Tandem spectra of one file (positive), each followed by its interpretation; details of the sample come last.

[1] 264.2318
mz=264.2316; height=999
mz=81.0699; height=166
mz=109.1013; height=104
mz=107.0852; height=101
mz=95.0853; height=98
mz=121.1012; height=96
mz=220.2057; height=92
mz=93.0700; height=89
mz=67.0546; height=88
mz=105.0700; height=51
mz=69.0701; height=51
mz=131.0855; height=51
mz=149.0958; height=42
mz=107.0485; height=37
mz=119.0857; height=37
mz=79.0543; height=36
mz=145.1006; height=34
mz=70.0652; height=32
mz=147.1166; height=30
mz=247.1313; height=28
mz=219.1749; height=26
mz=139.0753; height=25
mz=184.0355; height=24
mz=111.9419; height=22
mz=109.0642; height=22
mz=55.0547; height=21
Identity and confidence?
The ion is C17H30NO+. Confidence 0.95. Elutes at 4.4 min.
Peaks: m/z 55.0547 C4H7+; m/z 67.0546 C5H7+; m/z 69.0701 C5H9+; m/z 70.0652 C4H8N+; m/z 79.0543 C6H7+; m/z 81.0699 C6H9+; m/z 93.0700 C7H9+; m/z 95.0853 C7H11+; m/z 105.0700 C8H9+; m/z 107.0485 C7H7O+; m/z 107.0852 C8H11+; m/z 109.0642 C7H9O+; m/z 109.1013 C8H13+; m/z 119.0857 C9H11+; m/z 121.1012 C9H13+; m/z 131.0855 C10H11+; m/z 145.1006 C11H13+; m/z 147.1166 C11H15+; m/z 149.0958 C10H13O+; m/z 219.1749 C15H23O+ (C2H7N lost); m/z 220.2057 C15H26N+ (C2H4O lost); m/z 264.2316 precursor

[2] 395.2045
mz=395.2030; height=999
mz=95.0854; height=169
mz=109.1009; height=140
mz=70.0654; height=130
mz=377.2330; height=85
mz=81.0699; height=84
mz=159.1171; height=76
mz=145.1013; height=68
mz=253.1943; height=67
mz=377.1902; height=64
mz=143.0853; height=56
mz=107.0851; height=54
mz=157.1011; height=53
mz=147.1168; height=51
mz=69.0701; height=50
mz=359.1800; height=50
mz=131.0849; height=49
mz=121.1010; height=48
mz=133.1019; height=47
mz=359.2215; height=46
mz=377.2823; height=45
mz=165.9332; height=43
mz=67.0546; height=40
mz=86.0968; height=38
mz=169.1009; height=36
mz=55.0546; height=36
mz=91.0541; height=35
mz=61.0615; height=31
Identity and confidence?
C23H25F2N4+ fits the precursor and fragments; [M+H]+ of C23H24F2N4. Structure not assigned. Elutes at 4.4 min.
Peaks: m/z 55.0546 C4H7+; m/z 67.0546 C5H7+; m/z 69.0701 C5H9+; m/z 70.0654 C4H8N+; m/z 81.0699 C6H9+; m/z 86.0968 C5H12N+; m/z 91.0541 C7H7+; m/z 95.0854 C7H11+; m/z 107.0851 C8H11+; m/z 109.1009 C8H13+; m/z 121.1010 C9H13+; m/z 131.0849 C10H11+; m/z 133.1019 C10H13+; m/z 143.0853 C11H11+; m/z 145.1013 C11H13+; m/z 147.1168 C11H15+; m/z 157.1011 C12H13+; m/z 159.1171 C12H15+; m/z 169.1009 C13H13+; m/z 253.1943 C19H25+; m/z 359.1800 C23H22FN3+•; m/z 395.2030 precursor

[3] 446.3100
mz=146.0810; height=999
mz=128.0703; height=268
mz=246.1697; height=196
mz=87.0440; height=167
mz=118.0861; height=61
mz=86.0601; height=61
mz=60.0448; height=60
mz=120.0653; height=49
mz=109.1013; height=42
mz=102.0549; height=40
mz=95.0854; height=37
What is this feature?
C23H44NO7+ fits the precursor and fragments; [M+H]+ of C23H43NO7. Structure not assigned. Elutes at 4.5 min.
Peaks: m/z 60.0448 C2H6NO+; m/z 86.0601 C4H8NO+; m/z 87.0440 C4H7O2+; m/z 109.1013 C8H13+; m/z 118.0861 C5H12NO2+; m/z 120.0653 C4H10NO3+; m/z 128.0703 C6H10NO2+; m/z 146.0810 C6H12NO3+; m/z 246.1697 C12H24NO4+

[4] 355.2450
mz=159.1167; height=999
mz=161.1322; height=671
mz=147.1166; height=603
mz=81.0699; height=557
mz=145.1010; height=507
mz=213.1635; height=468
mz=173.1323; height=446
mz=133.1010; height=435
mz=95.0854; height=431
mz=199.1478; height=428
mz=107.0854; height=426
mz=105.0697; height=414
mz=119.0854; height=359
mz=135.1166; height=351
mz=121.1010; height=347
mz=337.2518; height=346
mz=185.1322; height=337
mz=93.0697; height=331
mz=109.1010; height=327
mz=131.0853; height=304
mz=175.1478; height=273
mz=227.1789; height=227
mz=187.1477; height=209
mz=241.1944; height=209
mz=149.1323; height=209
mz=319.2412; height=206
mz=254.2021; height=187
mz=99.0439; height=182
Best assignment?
Best formula C18H36O5 as [M+Na]+; not identified further. Elutes at 4.5 min.
Peaks: m/z 81.0699 C6H9+; m/z 93.0697 C7H9+; m/z 95.0854 C7H11+; m/z 99.0439 C5H7O2+; m/z 105.0697 C8H9+; m/z 107.0854 C8H11+; m/z 109.1010 C8H13+; m/z 119.0854 C9H11+; m/z 121.1010 C9H13+; m/z 131.0853 C10H11+; m/z 133.1010 C10H13+; m/z 135.1166 C10H15+; m/z 145.1010 C11H13+; m/z 147.1166 C11H15+; m/z 149.1323 C11H17+; m/z 159.1167 C12H15+; m/z 161.1322 C12H17+; m/z 173.1323 C13H17+; m/z 175.1478 C13H19+; m/z 185.1322 C14H17+; m/z 187.1477 C14H19+; m/z 199.1478 C15H19+; m/z 213.1635 C16H21+; m/z 227.1789 C17H23+

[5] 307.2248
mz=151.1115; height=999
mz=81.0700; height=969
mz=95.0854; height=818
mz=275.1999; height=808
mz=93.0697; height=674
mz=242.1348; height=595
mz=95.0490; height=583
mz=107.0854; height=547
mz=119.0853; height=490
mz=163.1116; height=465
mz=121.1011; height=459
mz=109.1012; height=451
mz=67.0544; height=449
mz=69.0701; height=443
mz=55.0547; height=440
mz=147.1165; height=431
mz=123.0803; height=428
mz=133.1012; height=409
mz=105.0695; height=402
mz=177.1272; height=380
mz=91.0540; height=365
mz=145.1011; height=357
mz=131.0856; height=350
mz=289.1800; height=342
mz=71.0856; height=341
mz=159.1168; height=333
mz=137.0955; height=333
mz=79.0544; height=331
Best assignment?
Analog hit: FA 18:3;O2 | [M+H-H2O]+ | delta +14.0157 | +CH2. (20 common, 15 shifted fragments) That gives C19H31O3+. Likely change: one more CH2 (methylated form or homolog). The scaffold is a hypothesis. Elutes at 4.5 min.
Peaks: m/z 55.0547 C4H7+; m/z 67.0544 C5H7+; m/z 69.0701 C5H9+; m/z 79.0544 C6H7+; m/z 81.0700 C6H9+; m/z 91.0540 C7H7+; m/z 93.0697 C7H9+; m/z 95.0490 C6H7O+; m/z 95.0854 C7H11+; m/z 105.0695 C8H9+; m/z 107.0854 C8H11+; m/z 109.1012 C8H13+; m/z 119.0853 C9H11+; m/z 121.1011 C9H13+; m/z 123.0803 C8H11O+; m/z 131.0856 C10H11+; m/z 133.1012 C10H13+; m/z 137.0955 C9H13O+; m/z 145.1011 C11H13+; m/z 147.1165 C11H15+; m/z 151.1115 C10H15O+; m/z 159.1168 C12H15+; m/z 163.1116 C11H15O+; m/z 177.1272 C12H17O+; m/z 275.1999 C18H27O2+ (CH4O lost)

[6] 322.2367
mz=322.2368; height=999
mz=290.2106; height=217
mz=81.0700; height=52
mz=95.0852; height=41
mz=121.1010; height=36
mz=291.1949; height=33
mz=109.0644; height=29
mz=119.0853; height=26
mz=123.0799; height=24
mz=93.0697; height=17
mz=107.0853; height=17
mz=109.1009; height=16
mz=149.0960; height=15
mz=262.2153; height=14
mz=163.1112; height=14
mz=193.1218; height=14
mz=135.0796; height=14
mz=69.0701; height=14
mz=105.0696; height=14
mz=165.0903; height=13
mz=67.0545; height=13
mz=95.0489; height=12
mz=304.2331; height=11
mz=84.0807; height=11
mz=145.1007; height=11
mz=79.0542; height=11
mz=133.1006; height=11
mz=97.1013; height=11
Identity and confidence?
The ion is C19H32NO3+. Confidence 0.97. Elutes at 4.6 min.
Peaks: m/z 67.0545 C5H7+; m/z 69.0701 C5H9+; m/z 79.0542 C6H7+; m/z 81.0700 C6H9+; m/z 84.0807 C5H10N+; m/z 93.0697 C7H9+; m/z 95.0489 C6H7O+; m/z 95.0852 C7H11+; m/z 97.1013 C7H13+; m/z 105.0696 C8H9+; m/z 107.0853 C8H11+; m/z 109.0644 C7H9O+; m/z 109.1009 C8H13+; m/z 119.0853 C9H11+; m/z 121.1010 C9H13+; m/z 123.0799 C8H11O+; m/z 133.1006 C10H13+; m/z 135.0796 C9H11O+; m/z 145.1007 C11H13+; m/z 149.0960 C10H13O+; m/z 163.1112 C11H15O+; m/z 165.0903 C10H13O2+; m/z 193.1218 C12H17O2+; m/z 262.2153 C17H28NO+ (C2H4O2 lost); m/z 290.2106 C18H28NO2+ (CH4O lost); m/z 291.1949 C18H27O3+ (CH5N lost); m/z 322.2368 precursor

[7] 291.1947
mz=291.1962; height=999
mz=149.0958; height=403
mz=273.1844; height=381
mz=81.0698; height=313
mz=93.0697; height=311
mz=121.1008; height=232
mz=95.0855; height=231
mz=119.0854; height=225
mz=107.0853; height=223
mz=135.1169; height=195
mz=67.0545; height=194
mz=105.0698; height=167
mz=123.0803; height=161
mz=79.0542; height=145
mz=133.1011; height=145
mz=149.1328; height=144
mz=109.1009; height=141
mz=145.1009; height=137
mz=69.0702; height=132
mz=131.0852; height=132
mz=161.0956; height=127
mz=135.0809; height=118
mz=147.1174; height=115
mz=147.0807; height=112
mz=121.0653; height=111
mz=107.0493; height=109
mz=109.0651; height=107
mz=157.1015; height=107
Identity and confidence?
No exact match. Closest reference: FA 18:4;O ([M+H]+ 293.2111), shifted by -2.0157 (-H2). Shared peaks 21, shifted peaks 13. Ion C18H27O3+, neutral C18H26O3. Most simply two fewer hydrogens (one more ring or double bond), position undetermined. Treat the relationship as a lead only. Elutes at 4.6 min.
Peaks: m/z 67.0545 C5H7+; m/z 69.0702 C5H9+; m/z 79.0542 C6H7+; m/z 81.0698 C6H9+; m/z 93.0697 C7H9+; m/z 95.0855 C7H11+; m/z 105.0698 C8H9+; m/z 107.0493 C7H7O+; m/z 107.0853 C8H11+; m/z 109.0651 C7H9O+; m/z 109.1009 C8H13+; m/z 119.0854 C9H11+; m/z 121.0653 C8H9O+; m/z 121.1008 C9H13+; m/z 123.0803 C8H11O+; m/z 131.0852 C10H11+; m/z 133.1011 C10H13+; m/z 135.0809 C9H11O+; m/z 135.1169 C10H15+; m/z 145.1009 C11H13+; m/z 147.0807 C10H11O+; m/z 147.1174 C11H15+; m/z 149.0958 C10H13O+; m/z 157.1015 C12H13+; m/z 161.0956 C11H13O+; m/z 273.1844 C18H25O2+ (H2O lost); m/z 291.1962 precursor

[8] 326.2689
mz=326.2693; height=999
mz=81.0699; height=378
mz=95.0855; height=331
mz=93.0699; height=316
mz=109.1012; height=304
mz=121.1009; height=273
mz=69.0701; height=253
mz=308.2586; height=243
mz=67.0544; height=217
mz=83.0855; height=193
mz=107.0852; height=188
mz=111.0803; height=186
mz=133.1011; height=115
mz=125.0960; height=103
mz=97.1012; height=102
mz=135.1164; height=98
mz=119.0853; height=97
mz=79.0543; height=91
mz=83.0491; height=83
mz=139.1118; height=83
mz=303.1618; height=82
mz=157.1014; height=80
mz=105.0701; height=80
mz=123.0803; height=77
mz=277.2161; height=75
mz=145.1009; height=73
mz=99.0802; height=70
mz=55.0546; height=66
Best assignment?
The ion is C19H36NO3+. Confidence 1.00. Elutes at 4.7 min.
Peaks: m/z 55.0546 C4H7+; m/z 67.0544 C5H7+; m/z 69.0701 C5H9+; m/z 79.0543 C6H7+; m/z 81.0699 C6H9+; m/z 83.0491 C5H7O+; m/z 83.0855 C6H11+; m/z 93.0699 C7H9+; m/z 95.0855 C7H11+; m/z 97.1012 C7H13+; m/z 99.0802 C6H11O+; m/z 105.0701 C8H9+; m/z 107.0852 C8H11+; m/z 109.1012 C8H13+; m/z 111.0803 C7H11O+; m/z 119.0853 C9H11+; m/z 121.1009 C9H13+; m/z 123.0803 C8H11O+; m/z 125.0960 C8H13O+; m/z 133.1011 C10H13+; m/z 135.1164 C10H15+; m/z 139.1118 C9H15O+; m/z 145.1009 C11H13+; m/z 157.1014 C12H13+; m/z 277.2161 C18H29O2+ (CH7NO lost); m/z 308.2586 C19H34NO2+ (H2O lost); m/z 326.2693 precursor

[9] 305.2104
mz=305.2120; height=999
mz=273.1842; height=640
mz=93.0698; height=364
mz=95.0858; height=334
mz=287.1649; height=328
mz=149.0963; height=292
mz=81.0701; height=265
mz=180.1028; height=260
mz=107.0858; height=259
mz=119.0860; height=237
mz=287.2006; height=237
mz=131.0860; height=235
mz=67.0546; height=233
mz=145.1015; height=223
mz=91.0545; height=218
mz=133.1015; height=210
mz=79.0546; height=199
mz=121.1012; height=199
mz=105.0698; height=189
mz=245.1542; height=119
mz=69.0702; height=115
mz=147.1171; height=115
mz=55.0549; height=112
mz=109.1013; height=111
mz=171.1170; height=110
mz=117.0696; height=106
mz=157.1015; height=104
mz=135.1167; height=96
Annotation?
The ion is C19H29O3+. Confidence 0.99. Elutes at 4.8 min.
Peaks: m/z 55.0549 C4H7+; m/z 67.0546 C5H7+; m/z 69.0702 C5H9+; m/z 79.0546 C6H7+; m/z 81.0701 C6H9+; m/z 91.0545 C7H7+; m/z 93.0698 C7H9+; m/z 95.0858 C7H11+; m/z 105.0698 C8H9+; m/z 107.0858 C8H11+; m/z 109.1013 C8H13+; m/z 117.0696 C9H9+; m/z 119.0860 C9H11+; m/z 121.1012 C9H13+; m/z 131.0860 C10H11+; m/z 133.1015 C10H13+; m/z 135.1167 C10H15+; m/z 145.1015 C11H13+; m/z 147.1171 C11H15+; m/z 149.0963 C10H13O+; m/z 157.1015 C12H13+; m/z 171.1170 C13H15+; m/z 245.1542 C16H21O2+ (C3H8O lost); m/z 273.1842 C18H25O2+ (CH4O lost); m/z 287.2006 C19H27O2+ (H2O lost); m/z 305.2120 precursor

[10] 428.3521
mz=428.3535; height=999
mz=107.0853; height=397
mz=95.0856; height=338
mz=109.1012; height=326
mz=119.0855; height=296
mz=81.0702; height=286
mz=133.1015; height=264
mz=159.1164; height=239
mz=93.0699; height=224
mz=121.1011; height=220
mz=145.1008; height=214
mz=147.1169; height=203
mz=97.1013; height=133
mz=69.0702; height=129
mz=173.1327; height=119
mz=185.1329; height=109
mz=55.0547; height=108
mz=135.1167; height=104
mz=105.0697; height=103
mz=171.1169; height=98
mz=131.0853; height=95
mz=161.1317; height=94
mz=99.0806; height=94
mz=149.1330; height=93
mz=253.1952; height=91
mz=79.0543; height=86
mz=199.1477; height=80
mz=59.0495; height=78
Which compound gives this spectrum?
The ion is C28H46NO2+. Confidence 0.96. Elutes at 4.8 min.
Peaks: m/z 55.0547 C4H7+; m/z 59.0495 C3H7O+; m/z 69.0702 C5H9+; m/z 79.0543 C6H7+; m/z 81.0702 C6H9+; m/z 93.0699 C7H9+; m/z 95.0856 C7H11+; m/z 97.1013 C7H13+; m/z 99.0806 C6H11O+; m/z 105.0697 C8H9+; m/z 107.0853 C8H11+; m/z 109.1012 C8H13+; m/z 119.0855 C9H11+; m/z 121.1011 C9H13+; m/z 131.0853 C10H11+; m/z 133.1015 C10H13+; m/z 135.1167 C10H15+; m/z 145.1008 C11H13+; m/z 147.1169 C11H15+; m/z 149.1330 C11H17+; m/z 159.1164 C12H15+; m/z 161.1317 C12H17+; m/z 171.1169 C13H15+; m/z 173.1327 C13H17+; m/z 185.1329 C14H17+; m/z 199.1477 C15H19+; m/z 253.1952 C19H25+; m/z 428.3535 precursor

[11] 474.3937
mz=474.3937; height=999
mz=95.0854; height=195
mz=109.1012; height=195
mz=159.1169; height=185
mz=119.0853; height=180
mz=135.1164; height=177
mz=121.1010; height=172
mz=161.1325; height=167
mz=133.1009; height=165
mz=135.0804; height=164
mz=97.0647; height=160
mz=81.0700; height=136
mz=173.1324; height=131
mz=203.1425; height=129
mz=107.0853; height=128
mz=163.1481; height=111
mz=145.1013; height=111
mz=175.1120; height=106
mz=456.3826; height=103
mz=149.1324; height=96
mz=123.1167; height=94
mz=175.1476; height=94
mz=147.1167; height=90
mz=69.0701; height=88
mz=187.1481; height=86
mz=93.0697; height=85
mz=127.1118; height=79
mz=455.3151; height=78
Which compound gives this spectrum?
The ion is C30H52NO3+. Confidence 1.00. Elutes at 4.8 min.
Peaks: m/z 69.0701 C5H9+; m/z 81.0700 C6H9+; m/z 93.0697 C7H9+; m/z 95.0854 C7H11+; m/z 97.0647 C6H9O+; m/z 107.0853 C8H11+; m/z 109.1012 C8H13+; m/z 119.0853 C9H11+; m/z 121.1010 C9H13+; m/z 123.1167 C9H15+; m/z 127.1118 C8H15O+; m/z 133.1009 C10H13+; m/z 135.0804 C9H11O+; m/z 135.1164 C10H15+; m/z 145.1013 C11H13+; m/z 147.1167 C11H15+; m/z 149.1324 C11H17+; m/z 159.1169 C12H15+; m/z 161.1325 C12H17+; m/z 163.1481 C12H19+; m/z 173.1324 C13H17+; m/z 175.1120 C12H15O+; m/z 175.1476 C13H19+; m/z 187.1481 C14H19+; m/z 203.1425 C14H19O+; m/z 456.3826 C30H50NO2+ (H2O lost); m/z 474.3937 precursor

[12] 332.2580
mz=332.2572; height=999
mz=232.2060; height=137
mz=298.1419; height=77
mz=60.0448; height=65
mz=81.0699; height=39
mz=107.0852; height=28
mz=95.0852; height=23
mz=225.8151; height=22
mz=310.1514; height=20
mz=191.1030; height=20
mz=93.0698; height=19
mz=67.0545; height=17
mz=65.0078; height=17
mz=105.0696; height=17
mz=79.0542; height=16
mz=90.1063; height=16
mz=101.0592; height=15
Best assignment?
The ion is C21H34NO2+. Confidence 1.00. Elutes at 4.8 min.
Ranked candidates for C21H33NO2 [M+H]+: CC=C(C)C(=O)OC1CC2CC(C)CC34C2CCCN3CCCC14 (in silico) 11%; something else 89%
Peaks: m/z 60.0448 C2H6NO+; m/z 67.0545 C5H7+; m/z 79.0542 C6H7+; m/z 81.0699 C6H9+; m/z 93.0698 C7H9+; m/z 95.0852 C7H11+; m/z 101.0592 C5H9O2+; m/z 105.0696 C8H9+; m/z 107.0852 C8H11+; m/z 232.2060 C16H26N+; m/z 332.2572 precursor

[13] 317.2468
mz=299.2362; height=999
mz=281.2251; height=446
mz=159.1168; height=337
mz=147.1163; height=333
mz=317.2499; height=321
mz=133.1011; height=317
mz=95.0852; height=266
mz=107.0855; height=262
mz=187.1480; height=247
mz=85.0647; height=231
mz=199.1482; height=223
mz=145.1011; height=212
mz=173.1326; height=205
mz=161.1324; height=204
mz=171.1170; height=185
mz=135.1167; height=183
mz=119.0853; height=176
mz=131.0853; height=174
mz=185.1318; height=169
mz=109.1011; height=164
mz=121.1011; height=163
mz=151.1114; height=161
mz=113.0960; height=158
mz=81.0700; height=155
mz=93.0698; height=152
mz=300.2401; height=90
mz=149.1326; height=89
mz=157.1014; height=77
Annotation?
Level 3: C21H32O2 | [M+H]+ | pregnenolone or isomer | OC1CCC2(C)C(=CCC3C2CCC2(C)C(C(C)=O)CCC32)C1. Compound class: Steroids and steroid derivatives. Elutes at 4.8 min.
Peaks: m/z 81.0700 C6H9+; m/z 85.0647 C5H9O+; m/z 93.0698 C7H9+; m/z 95.0852 C7H11+; m/z 107.0855 C8H11+; m/z 109.1011 C8H13+; m/z 119.0853 C9H11+; m/z 121.1011 C9H13+; m/z 131.0853 C10H11+; m/z 133.1011 C10H13+; m/z 135.1167 C10H15+; m/z 145.1011 C11H13+; m/z 147.1163 C11H15+; m/z 149.1326 C11H17+; m/z 151.1114 C10H15O+; m/z 157.1014 C12H13+; m/z 159.1168 C12H15+; m/z 161.1324 C12H17+; m/z 171.1170 C13H15+; m/z 173.1326 C13H17+; m/z 185.1318 C14H17+; m/z 187.1480 C14H19+; m/z 199.1482 C15H19+; m/z 281.2251 C21H29+ (2 H2O lost); m/z 299.2362 C21H31O+ (H2O lost); m/z 317.2499 precursor

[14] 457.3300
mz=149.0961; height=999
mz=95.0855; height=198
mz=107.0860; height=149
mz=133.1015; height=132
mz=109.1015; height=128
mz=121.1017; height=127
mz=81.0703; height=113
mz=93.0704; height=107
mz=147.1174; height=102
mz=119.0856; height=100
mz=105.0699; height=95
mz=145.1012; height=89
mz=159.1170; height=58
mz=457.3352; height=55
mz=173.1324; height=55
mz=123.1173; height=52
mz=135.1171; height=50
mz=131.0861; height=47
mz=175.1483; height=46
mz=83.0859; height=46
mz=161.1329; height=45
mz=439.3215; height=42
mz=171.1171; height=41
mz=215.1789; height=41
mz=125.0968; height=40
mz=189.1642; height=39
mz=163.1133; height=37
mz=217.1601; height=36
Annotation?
The ion is C29H45O4+. Confidence 1.00. Elutes at 4.8 min.
Peaks: m/z 81.0703 C6H9+; m/z 83.0859 C6H11+; m/z 93.0704 C7H9+; m/z 95.0855 C7H11+; m/z 105.0699 C8H9+; m/z 107.0860 C8H11+; m/z 109.1015 C8H13+; m/z 119.0856 C9H11+; m/z 121.1017 C9H13+; m/z 123.1173 C9H15+; m/z 131.0861 C10H11+; m/z 133.1015 C10H13+; m/z 135.1171 C10H15+; m/z 145.1012 C11H13+; m/z 147.1174 C11H15+; m/z 149.0961 C10H13O+; m/z 159.1170 C12H15+; m/z 161.1329 C12H17+; m/z 171.1171 C13H15+; m/z 173.1324 C13H17+; m/z 175.1483 C13H19+; m/z 215.1789 C16H23+; m/z 439.3215 C29H43O3+ (H2O lost); m/z 457.3352 precursor

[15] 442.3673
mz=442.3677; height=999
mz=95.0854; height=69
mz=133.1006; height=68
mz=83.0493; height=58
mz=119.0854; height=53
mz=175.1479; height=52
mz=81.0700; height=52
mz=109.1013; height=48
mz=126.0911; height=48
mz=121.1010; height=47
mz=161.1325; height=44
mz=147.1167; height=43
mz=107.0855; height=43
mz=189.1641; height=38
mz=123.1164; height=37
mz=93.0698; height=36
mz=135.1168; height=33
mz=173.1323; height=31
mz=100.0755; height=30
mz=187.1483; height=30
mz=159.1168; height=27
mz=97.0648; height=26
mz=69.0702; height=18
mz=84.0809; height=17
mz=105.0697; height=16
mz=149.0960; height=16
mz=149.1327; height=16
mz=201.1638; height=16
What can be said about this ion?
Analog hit: 24(S)-hydroxycholesterol | CC(C)C(O)CCC(C)C1CCC2C3CC=C4CC(O)CCC4(C)C3CCC12C | [M+H-H2O]+ | delta +57.0215 | +C2H3NO. (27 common, 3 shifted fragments) Ion formula C29H48NO2+. Treat the relationship as a lead only. Elutes at 4.9 min.
Peaks: m/z 69.0702 C5H9+; m/z 81.0700 C6H9+; m/z 93.0698 C7H9+; m/z 95.0854 C7H11+; m/z 105.0697 C8H9+; m/z 107.0855 C8H11+; m/z 109.1013 C8H13+; m/z 119.0854 C9H11+; m/z 121.1010 C9H13+; m/z 123.1164 C9H15+; m/z 126.0911 C7H12NO+; m/z 133.1006 C10H13+; m/z 135.1168 C10H15+; m/z 147.1167 C11H15+; m/z 149.1327 C11H17+; m/z 159.1168 C12H15+; m/z 161.1325 C12H17+; m/z 173.1323 C13H17+; m/z 175.1479 C13H19+; m/z 187.1483 C14H19+; m/z 189.1641 C14H21+; m/z 201.1638 C15H21+; m/z 442.3677 precursor

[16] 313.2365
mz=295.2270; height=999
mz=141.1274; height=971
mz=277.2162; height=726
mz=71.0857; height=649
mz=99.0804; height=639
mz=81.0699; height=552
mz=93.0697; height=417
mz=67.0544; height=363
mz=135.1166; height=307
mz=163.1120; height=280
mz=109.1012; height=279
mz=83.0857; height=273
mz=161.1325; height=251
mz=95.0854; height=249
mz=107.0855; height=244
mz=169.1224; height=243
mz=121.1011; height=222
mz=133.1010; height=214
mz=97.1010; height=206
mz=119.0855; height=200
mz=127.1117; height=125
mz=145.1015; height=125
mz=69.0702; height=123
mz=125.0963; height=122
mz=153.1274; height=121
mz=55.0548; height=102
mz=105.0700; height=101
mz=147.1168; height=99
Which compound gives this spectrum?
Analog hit: FA 18:2;O | [M+H]+ | delta +15.9949 | +O. (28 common, 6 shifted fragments) Likely C18H32O4, observed as [M+H]+. The scaffold is a hypothesis. Elutes at 4.9 min.
Peaks: m/z 55.0548 C4H7+; m/z 67.0544 C5H7+; m/z 69.0702 C5H9+; m/z 71.0857 C5H11+; m/z 81.0699 C6H9+; m/z 83.0857 C6H11+; m/z 93.0697 C7H9+; m/z 95.0854 C7H11+; m/z 97.1010 C7H13+; m/z 99.0804 C6H11O+; m/z 105.0700 C8H9+; m/z 107.0855 C8H11+; m/z 109.1012 C8H13+; m/z 119.0855 C9H11+; m/z 121.1011 C9H13+; m/z 125.0963 C8H13O+; m/z 127.1117 C8H15O+; m/z 133.1010 C10H13+; m/z 135.1166 C10H15+; m/z 145.1015 C11H13+; m/z 147.1168 C11H15+; m/z 153.1274 C10H17O+; m/z 161.1325 C12H17+; m/z 163.1120 C11H15O+; m/z 169.1224 C10H17O2+; m/z 277.2162 C18H29O2+ (2 H2O lost); m/z 295.2270 C18H31O3+ (H2O lost)

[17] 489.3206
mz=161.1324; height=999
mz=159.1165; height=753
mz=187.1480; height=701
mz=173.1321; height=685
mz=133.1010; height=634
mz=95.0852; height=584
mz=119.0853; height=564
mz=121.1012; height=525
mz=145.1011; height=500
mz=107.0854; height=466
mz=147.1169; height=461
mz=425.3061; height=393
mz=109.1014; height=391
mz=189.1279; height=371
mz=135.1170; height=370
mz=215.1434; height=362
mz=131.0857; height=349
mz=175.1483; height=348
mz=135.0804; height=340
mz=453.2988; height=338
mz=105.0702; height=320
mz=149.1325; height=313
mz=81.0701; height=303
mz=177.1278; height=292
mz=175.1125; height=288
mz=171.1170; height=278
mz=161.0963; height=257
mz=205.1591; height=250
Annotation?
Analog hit: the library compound | CC1CCC2(C(=O)O)CCC3(C)C(=CCC4C5(C)C(O)C(O)C(O)C(C)(C)C5CCC43C)C2C1(C)O | [M+H]+ | delta -16.0313 | -CH4. (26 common, 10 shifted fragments) Ion C29H45O6+, neutral C29H44O6. The formula is firmer than the structure. Elutes at 4.9 min.
Peaks: m/z 95.0852 C7H11+; m/z 105.0702 C8H9+; m/z 107.0854 C8H11+; m/z 119.0853 C9H11+; m/z 121.1012 C9H13+; m/z 131.0857 C10H11+; m/z 133.1010 C10H13+; m/z 135.1170 C10H15+; m/z 145.1011 C11H13+; m/z 147.1169 C11H15+; m/z 149.1325 C11H17+; m/z 159.1165 C12H15+; m/z 161.1324 C12H17+; m/z 171.1170 C13H15+; m/z 173.1321 C13H17+; m/z 175.1125 C12H15O+; m/z 175.1483 C13H19+; m/z 187.1480 C14H19+; m/z 189.1279 C13H17O+; m/z 205.1591 C14H21O+; m/z 215.1434 C15H19O+; m/z 425.3061 C28H41O3+ (CH2O2 + H2O lost); m/z 453.2988 C29H41O4+ (2 H2O lost)

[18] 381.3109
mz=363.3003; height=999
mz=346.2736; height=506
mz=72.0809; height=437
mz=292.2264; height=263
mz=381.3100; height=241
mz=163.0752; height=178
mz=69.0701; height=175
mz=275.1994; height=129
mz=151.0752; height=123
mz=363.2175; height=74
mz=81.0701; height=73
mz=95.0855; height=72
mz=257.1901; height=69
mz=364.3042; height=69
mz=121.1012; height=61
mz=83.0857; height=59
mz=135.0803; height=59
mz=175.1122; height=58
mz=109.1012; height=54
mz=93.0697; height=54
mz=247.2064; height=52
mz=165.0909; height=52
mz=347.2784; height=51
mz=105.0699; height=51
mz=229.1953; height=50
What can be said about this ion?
Likely formula C22H40N2O3 ([M+H]+, ion C22H41N2O3+). Confidence 0.93. Elutes at 4.9 min.
Peaks: m/z 69.0701 C5H9+; m/z 72.0809 C4H10N+; m/z 81.0701 C6H9+; m/z 83.0857 C6H11+; m/z 93.0697 C7H9+; m/z 95.0855 C7H11+; m/z 105.0699 C8H9+; m/z 109.1012 C8H13+; m/z 121.1012 C9H13+; m/z 135.0803 C9H11O+; m/z 151.0752 C9H11O2+; m/z 163.0752 C10H11O2+; m/z 165.0909 C10H13O2+; m/z 175.1122 C12H15O+; m/z 292.2264 C18H30NO2+ (C4H11NO lost); m/z 346.2736 C22H36NO2+ (H2O + NH3 lost); m/z 363.3003 C22H39N2O2+ (H2O lost); m/z 381.3100 precursor

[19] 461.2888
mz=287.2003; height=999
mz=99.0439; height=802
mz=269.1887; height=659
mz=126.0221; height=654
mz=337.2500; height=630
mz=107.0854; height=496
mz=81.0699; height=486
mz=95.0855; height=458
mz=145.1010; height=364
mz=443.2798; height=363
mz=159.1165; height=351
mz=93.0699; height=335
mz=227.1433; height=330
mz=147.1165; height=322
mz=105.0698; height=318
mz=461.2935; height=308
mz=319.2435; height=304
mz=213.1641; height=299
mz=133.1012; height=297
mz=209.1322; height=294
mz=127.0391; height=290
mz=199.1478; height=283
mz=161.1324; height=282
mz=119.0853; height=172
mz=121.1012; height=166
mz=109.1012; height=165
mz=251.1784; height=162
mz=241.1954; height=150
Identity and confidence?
The ion is C27H41O6+. Likely class: Steroids and steroid derivatives. Confidence 0.99. Elutes at 4.9 min.
Peaks: m/z 81.0699 C6H9+; m/z 93.0699 C7H9+; m/z 95.0855 C7H11+; m/z 99.0439 C5H7O2+; m/z 105.0698 C8H9+; m/z 107.0854 C8H11+; m/z 109.1012 C8H13+; m/z 119.0853 C9H11+; m/z 121.1012 C9H13+; m/z 127.0391 C6H7O3+; m/z 133.1012 C10H13+; m/z 145.1010 C11H13+; m/z 147.1165 C11H15+; m/z 159.1165 C12H15+; m/z 161.1324 C12H17+; m/z 199.1478 C15H19+; m/z 209.1322 C16H17+; m/z 213.1641 C16H21+; m/z 227.1433 C16H19O+; m/z 241.1954 C18H25+; m/z 251.1784 C19H23+; m/z 269.1887 C19H25O+; m/z 287.2003 C19H27O2+; m/z 443.2798 C27H39O5+ (H2O lost); m/z 461.2935 precursor

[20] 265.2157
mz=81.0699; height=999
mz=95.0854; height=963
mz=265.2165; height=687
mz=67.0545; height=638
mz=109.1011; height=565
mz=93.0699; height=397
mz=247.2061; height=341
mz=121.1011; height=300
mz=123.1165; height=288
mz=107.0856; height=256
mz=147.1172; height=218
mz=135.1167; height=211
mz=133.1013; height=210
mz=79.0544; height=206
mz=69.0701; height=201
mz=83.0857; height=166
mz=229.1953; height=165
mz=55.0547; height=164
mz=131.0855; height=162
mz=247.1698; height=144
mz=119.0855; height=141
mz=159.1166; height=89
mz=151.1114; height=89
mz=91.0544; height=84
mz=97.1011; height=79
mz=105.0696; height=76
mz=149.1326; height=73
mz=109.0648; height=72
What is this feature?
The ion is C17H29O2+. Likely class: Fatty Acyls. Confidence 1.00. Elutes at 5.0 min.
Peaks: m/z 55.0547 C4H7+; m/z 67.0545 C5H7+; m/z 69.0701 C5H9+; m/z 79.0544 C6H7+; m/z 81.0699 C6H9+; m/z 83.0857 C6H11+; m/z 91.0544 C7H7+; m/z 93.0699 C7H9+; m/z 95.0854 C7H11+; m/z 97.1011 C7H13+; m/z 105.0696 C8H9+; m/z 107.0856 C8H11+; m/z 109.0648 C7H9O+; m/z 109.1011 C8H13+; m/z 119.0855 C9H11+; m/z 121.1011 C9H13+; m/z 123.1165 C9H15+; m/z 131.0855 C10H11+; m/z 133.1013 C10H13+; m/z 135.1167 C10H15+; m/z 147.1172 C11H15+; m/z 149.1326 C11H17+; m/z 151.1114 C10H15O+; m/z 229.1953 C17H25+ (2 H2O lost); m/z 247.2061 C17H27O+ (H2O lost); m/z 265.2165 precursor

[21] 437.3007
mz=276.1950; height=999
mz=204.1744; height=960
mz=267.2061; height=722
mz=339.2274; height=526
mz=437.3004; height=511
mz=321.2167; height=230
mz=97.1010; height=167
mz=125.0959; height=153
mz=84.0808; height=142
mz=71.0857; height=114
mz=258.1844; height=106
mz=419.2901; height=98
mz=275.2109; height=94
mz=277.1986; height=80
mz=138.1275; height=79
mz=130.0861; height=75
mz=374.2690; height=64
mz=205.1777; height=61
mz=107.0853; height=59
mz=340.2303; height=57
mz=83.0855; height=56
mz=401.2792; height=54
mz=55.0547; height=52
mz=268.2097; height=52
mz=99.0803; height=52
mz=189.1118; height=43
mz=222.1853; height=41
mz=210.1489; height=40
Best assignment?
Best ion formula, uncertain: C24H41N2O5+. Confidence 0.64. Elutes at 5.0 min.
Peaks: m/z 55.0547 C4H7+; m/z 71.0857 C5H11+; m/z 83.0855 C6H11+; m/z 84.0808 C5H10N+; m/z 97.1010 C7H13+; m/z 99.0803 C6H11O+; m/z 107.0853 C8H11+; m/z 125.0959 C8H13O+; m/z 130.0861 C6H12NO2+; m/z 138.1275 C9H16N+; m/z 189.1118 C9H17O4+; m/z 204.1744 C14H22N+; m/z 210.1489 C12H20NO2+; m/z 222.1853 C14H24NO+; m/z 258.1844 C17H24NO+; m/z 267.2061 C15H27N2O2+; m/z 275.2109 C17H27N2O+; m/z 276.1950 C17H26NO2+; m/z 321.2167 C18H29N2O3+; m/z 339.2274 C18H31N2O4+ (C6H10O lost); m/z 374.2690 C23H36NO3+ (CH5NO2 lost); m/z 401.2792 C24H37N2O3+ (2 H2O lost); m/z 419.2901 C24H39N2O4+ (H2O lost); m/z 437.3004 precursor

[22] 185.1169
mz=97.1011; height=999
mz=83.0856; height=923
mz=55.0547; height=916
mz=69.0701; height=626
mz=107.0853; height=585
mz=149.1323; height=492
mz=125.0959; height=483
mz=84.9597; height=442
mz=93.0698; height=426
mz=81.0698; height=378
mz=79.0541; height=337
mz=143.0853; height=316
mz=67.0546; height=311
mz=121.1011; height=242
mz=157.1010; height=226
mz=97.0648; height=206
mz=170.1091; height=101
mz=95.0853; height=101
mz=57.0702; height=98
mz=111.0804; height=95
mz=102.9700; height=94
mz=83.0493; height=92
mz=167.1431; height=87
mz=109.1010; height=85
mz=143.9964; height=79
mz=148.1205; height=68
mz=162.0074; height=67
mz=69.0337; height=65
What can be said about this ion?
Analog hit: Dodecanedioic acid | O=C(O)CCCCCCCCCCC(=O)O | [M+H-H2O]+ | delta -28.0313 | -C2H4. 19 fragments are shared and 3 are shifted. Ion formula C10H17O3+. Treat the relationship as a lead only. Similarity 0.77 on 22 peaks. Elutes at 5.2 min.
Peaks: m/z 55.0547 C4H7+; m/z 57.0702 C4H9+; m/z 67.0546 C5H7+; m/z 69.0337 C4H5O+; m/z 69.0701 C5H9+; m/z 79.0541 C6H7+; m/z 81.0698 C6H9+; m/z 83.0493 C5H7O+; m/z 83.0856 C6H11+; m/z 93.0698 C7H9+ (C3H8O3 lost); m/z 95.0853 C7H11+ (C3H6O3 lost); m/z 97.0648 C6H9O+ (C4H8O2 lost); m/z 97.1011 C7H13+ (C3H4O3 lost); m/z 107.0853 C8H11+ (C2H6O3 lost); m/z 109.1010 C8H13+ (C2H4O3 lost); m/z 111.0804 C7H11O+ (C3H6O2 lost); m/z 121.1011 C9H13+ (CH2O2 + H2O lost); m/z 125.0959 C8H13O+ (C2H4O2 lost)

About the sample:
Species: Mus musculus
Instrument: Q Exactive
Sample: treatment: BBS (control); strain: C57BL/6N; material: stool; latitude and longitude as deposited: 42.06 N, 87.67 W; time: post stress; method: C18 reverse phase, positive mode, Q Exactive; sleep: sleep deprivation; extract: methanol-water (1:1)
Study: ONR Primary - Stool
Tags: sleep, GNPS, ONR, Stool, Metabolomics
